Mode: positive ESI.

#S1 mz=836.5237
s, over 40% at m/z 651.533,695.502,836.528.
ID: [M+H]+ of PE 44:12, C49H74NO8P (rule-based lipid annotation). Retention 5.8 min.
Assigned peaks: m/z 836.528 precursor; m/z 695.502 C47H67O4+ (C2H8NO4P lost); m/z 651.533 C43H71O4+ (C6H4NO4P lost)

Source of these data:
Run type: pooled QC
Method: positive mode
Study: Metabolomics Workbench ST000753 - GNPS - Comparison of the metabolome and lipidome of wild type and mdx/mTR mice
